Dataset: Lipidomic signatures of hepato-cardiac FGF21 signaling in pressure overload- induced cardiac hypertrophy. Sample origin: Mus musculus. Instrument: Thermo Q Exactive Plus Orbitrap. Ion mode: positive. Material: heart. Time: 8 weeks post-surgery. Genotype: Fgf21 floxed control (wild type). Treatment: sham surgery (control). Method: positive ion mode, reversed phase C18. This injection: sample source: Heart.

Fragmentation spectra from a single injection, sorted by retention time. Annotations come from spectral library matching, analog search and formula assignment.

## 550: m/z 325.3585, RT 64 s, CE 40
57.0709   3 C4H9+
74.0973   3 C4H12N+
101.1079   4 C5H13N2+
130.1593   9 C8H20N+ (C13H25N lost)
157.1701   4 C9H21N2+ (C12H24 lost)
269.2951   3 C17H37N2+ (C4H8 lost)
325.3576   100 precursor
Composition C21H45N2+; not identified further. Likely class: Organonitrogen compounds. (p = 0.96)

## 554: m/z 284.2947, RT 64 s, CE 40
57.0709   6 C4H9+
58.0661   1
60.0817   2 C3H10N+
70.0660   7 C4H8N+
85.1019   1 C6H13+ (C12H25NO lost)
88.0764   13 C4H10NO+ (C14H28 lost)
102.0919   1 C5H12NO+ (C13H26 lost)
284.2947   100 precursor
C18H38NO+; most likely C18H37NO as [M+H]+. No structure assigned. (p = 0.88).
Chance of each structure for C18H37NO [M+H]+: 4-tetradecylmorpholine, CCCCCCCCCCCCCCN1CCOCC1 0.43; other 0.57

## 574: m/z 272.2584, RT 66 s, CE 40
56.0505   3 C3H6N+
57.0709   15 C4H9+
58.0661   9 C3H8N+
62.0610   8 C2H8NO+
71.0864   7 C5H11+
72.0453   8 C3H6NO+
90.0557   5 C3H8NO2+ (C13H26 lost)
100.0763   77 C5H10NO+ (C11H24O lost)
114.0917   4 C6H12NO+ (C10H22O lost)
172.1334   5 C9H18NO2+ (C7H16 lost)
212.1645   4
244.2635   10 C15H34NO+ (CO lost)
254.2479   9 C16H32NO+ (H2O lost)
272.2586   100 precursor
Ion C16H34NO2+; neutral C16H33NO2, RDBE 1; structure open.

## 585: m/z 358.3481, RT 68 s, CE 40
55.0552   3
58.0661   33 C3H8N+
65.0395   2
69.0708   4
83.0862   3
84.0815   4 C5H10N+
91.0549   96 C7H7+
97.1020   2
117.0702   2
119.0859   4 C9H11+
136.1123   7 C9H14N+
266.2842   21 C18H36N+ (C7H8 lost)
269.2481   2
358.3468   100 precursor
Composition C25H44N+; not identified further. Likely class: Benzene and substituted derivatives. (p = 1.00)

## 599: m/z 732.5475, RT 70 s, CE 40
57.0709   36 C4H9+
71.0864   23 C5H11+
73.0656   7 C4H9O+
85.1019   14 C6H13+
87.0446   13 C4H7O2+
89.0604   100 C4H9O2+
97.1019   4
117.0915   10 C6H13O2+
133.0861   61 C6H13O3+
177.1122   20 C8H17O4+
221.1392   4
257.2478   9 C16H33O2+
301.2743   5 C18H37O3+
732.5482   4 precursor
C36H78NO13+; most likely C36H74O13 as [M+NH4]+. No structure assigned. Likely class: Organooxygen compounds. (p = 0.91).
Chance of each structure for C36H74O13 [M+NH4]+: CCCCCCCCCCCCOCCOCCOCCOCCOCCOCCOCCOCCOCCOCCOCCOCCO 0.46; other 0.54

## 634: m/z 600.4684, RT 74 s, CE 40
57.0709   10 C4H9+
58.0661   100
71.0864   5 C5H11+
73.0655   2
85.1018   4 C6H13+
87.0447   2
89.0604   25 C4H9O2+
99.0809   6 C6H11O+
116.1074   95
133.0861   14 C6H13O3+
177.1124   5 C8H17O4+
257.2475   3
301.2720   1
583.4424   2
Composition C30H66NO10+; not identified further. Likely class: Organooxygen compounds. (p = 1.00)

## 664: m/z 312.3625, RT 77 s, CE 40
57.0709   4 C4H9+
58.0661   4 C3H8N+
60.0817   1 C3H10N+
71.0863   2 C5H11+
85.1018   1 C6H13+
86.0970   2 C5H12N+
88.1128   10 C5H14N+
270.3161   2 C18H40N+ (C3H6 lost)
312.3622   100 precursor
Composition C21H46N+; not identified further. Likely class: Organonitrogen compounds. (p = 0.99)

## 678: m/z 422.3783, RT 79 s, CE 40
58.0661   14 C3H8N+
60.0817   7 C3H10N+
89.0603   5
91.0547   3
103.0545   2
141.0700   4
153.0698   5 C12H9+
165.0700   19 C13H9+
166.0778   38 C13H10+•
179.0854   7
181.1012   100 C14H13+
195.1228   3
240.2688   12 C16H34N+ (C14H14 lost)
422.3778   72 precursor
Tentative composition C30H48N+. (p = 0.61).
Chance of each structure for C30H47N [M+H]+: N-(2,2-diphenylethyl)hexadecan-1-amine, CCCCCCCCCCCCCCCCNCC(c1ccccc1)c1ccccc1 0.16; other 0.84

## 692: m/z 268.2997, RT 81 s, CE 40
55.0553   1
57.0709   2
58.0661   56 C3H8N+
69.0707   1
71.0738   1
71.0864   1
72.0816   3 C4H10N+ (C14H28 lost)
84.0813   1
268.2997   100 precursor
Composition C18H38N+; not identified further. (p = 0.97)

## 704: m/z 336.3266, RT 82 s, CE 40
65.0471   31
67.0551   60 C5H7+
69.0709   63 C5H9+
71.0864   38 C5H11+
81.0706   100 C6H9+
95.0861   63 C7H11+
180.9426   32
285.9602   38
301.2880   45
319.2997   61 C22H39O+ (NH3 lost)
336.3279   60 precursor
Composition C22H42NO+; not identified further. (p = 0.94)

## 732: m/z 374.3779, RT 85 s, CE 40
57.0707   2
58.0661   9 C3H8N+
60.0816   2
65.0393   1
72.0816   40 C4H10N+
79.0549   2
91.0549   78 C7H7+
105.0704   32 C8H9+
119.0857   4 C9H11+
133.0650   1
268.3001   2
270.3152   30
282.3153   33
374.3784   100 precursor
Composition C26H48N+; not identified further. Likely class: Benzene and substituted derivatives. (p = 0.96).
Chance of each structure for C26H48N [M]+: benzyl-ethyl-hexadecyl-methylazanium, CCCCCCCCCCCCCCCC[N+](C)(CC)Cc1ccccc1 0.30; benzyl-heptadecyl-dimethylazanium, CCCCCCCCCCCCCCCCC[N+](C)(C)Cc1ccccc1 0.30; other 0.40

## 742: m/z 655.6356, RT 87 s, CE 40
56.0505   3
57.0708   2
58.0661   1
70.0659   1
86.0608   1
100.0763   68 C5H10NO+
104.0711   1
310.3105   6 C20H40NO+
328.3211   100 C20H42NO2+
Tentative composition C40H83N2O4+. (p = 0.74)

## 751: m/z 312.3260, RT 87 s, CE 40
57.0709   5 C4H9+
70.0660   6 C4H8N+
71.0864   2 C5H11+
85.1019   1 C6H13+
88.0764   12 C4H10NO+
102.0920   1 C5H12NO+
312.3260   100 precursor
C20H42NO+; most likely C20H41NO as [M+H]+. No structure assigned. (p = 0.93)

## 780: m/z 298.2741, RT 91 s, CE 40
55.0553   1
57.0709   13 C4H9+
67.0551   3
69.0708   2
70.0660   8 C4H8N+
71.0864   7 C5H11+
81.0706   3
85.1019   3
88.0764   100 C4H10NO+
95.0861   5 C7H11+
109.1017   2
298.2740   70 precursor
Composition C18H36NO2+; not identified further. May be an in-source fragment. (p = 1.00)

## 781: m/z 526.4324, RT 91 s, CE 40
55.0552   7 C4H7+
57.0709   35 C4H9+
58.0661   14
60.0817   30
71.0863   23 C5H11+
85.1020   17 C6H13+
89.0603   100
116.1075   7
133.0862   52
177.1126   16
286.3098   8
315.2881   6
327.2017   16 C14H31O8+ (C13H29N lost)
509.4023   10
Composition C27H60NO8+; not identified further. Likely class: Organooxygen compounds. (p = 1.00)

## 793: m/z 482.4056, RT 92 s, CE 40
57.0708   43 C4H9+
58.0661   26
60.0817   23
71.0864   30 C5H11+
85.1018   17 C6H13+
86.0971   8
89.0603   100
104.1077   29
133.0862   52
177.1126   16
271.2630   9
283.1751   21
286.3100   33
465.3776   30
Composition C25H56NO7+; not identified further. Likely class: Organooxygen compounds. (p = 0.99)

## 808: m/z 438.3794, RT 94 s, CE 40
57.0709   51 C4H9+
60.0818   21
71.0863   26 C5H11+
73.0657   6 C4H9O+
85.1016   16 C6H13+
89.0604   100
97.1017   6 C7H13+
133.0861   54
177.1125   11
239.1484   40
266.2827   6
271.2631   8
315.2892   6
421.3519   48
Composition C23H52NO6+; not identified further. Likely class: Organooxygen compounds. (p = 1.00)

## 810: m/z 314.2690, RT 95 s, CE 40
57.0709   11 C4H9+
58.0660   3
62.0609   2
71.0863   5 C5H11+
72.0453   26 C3H6NO+
85.1017   2
86.0606   3
239.1403   1
242.1648   2
254.1643   2
257.1649   3
268.2635   100 C17H34NO+ (CH2O2 lost)
296.2944   2
314.2681   5 precursor
Composition C18H36NO3+; not identified further. Likely class: Carboxylic acids and derivatives. (p = 0.99)

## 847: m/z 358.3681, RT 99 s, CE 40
57.0709   5 C4H9+
58.0659   3 C3H8N+
69.8892   2
70.0660   12 C4H8N+
71.0861   3 C5H11+
81.0700   1
88.0764   11 C4H10NO+
102.0916   3 C5H12NO+
106.0868   7 C4H12NO2+
126.0650   1
141.9392   1
190.0818   1
340.3577   6
358.3675   100 precursor
C22H47NO2, [M+H]+: Stearyldiethanolamine or an isomer (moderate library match). CCCCCCCCCCCCCCCCCCN(CCO)CCO The spectrum does not place double bonds or branches. Compound class: Organic nitrogen compounds / Organonitrogen compounds.

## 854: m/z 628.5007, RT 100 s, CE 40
57.0709   34 C4H9+
71.0864   29 C5H11+
73.0656   9 C4H9O+
85.1019   18 C6H13+
87.0447   8 C4H7O2+
89.0604   100 C4H9O2+
97.1018   6 C7H13+
117.0912   7 C6H13O2+
133.0861   54 C6H13O3+
177.1123   22 C8H17O4+
285.2787   11
329.3049   6
415.2541   7 C18H39O10+
611.4750   7 C32H67O10+ (NH3 lost)
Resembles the [M+NH4]+ spectrum of Polidocanol (CCCCCCCCCCCCOCCOCCOCCOCCOCCOCCOCCOCCOCCO, m/z 600.4681); the precursor differs by +C2H4. Formula C32H66O10, [M+NH4]+. Suggests C2H4 more (chain two carbons longer, or two methyls).
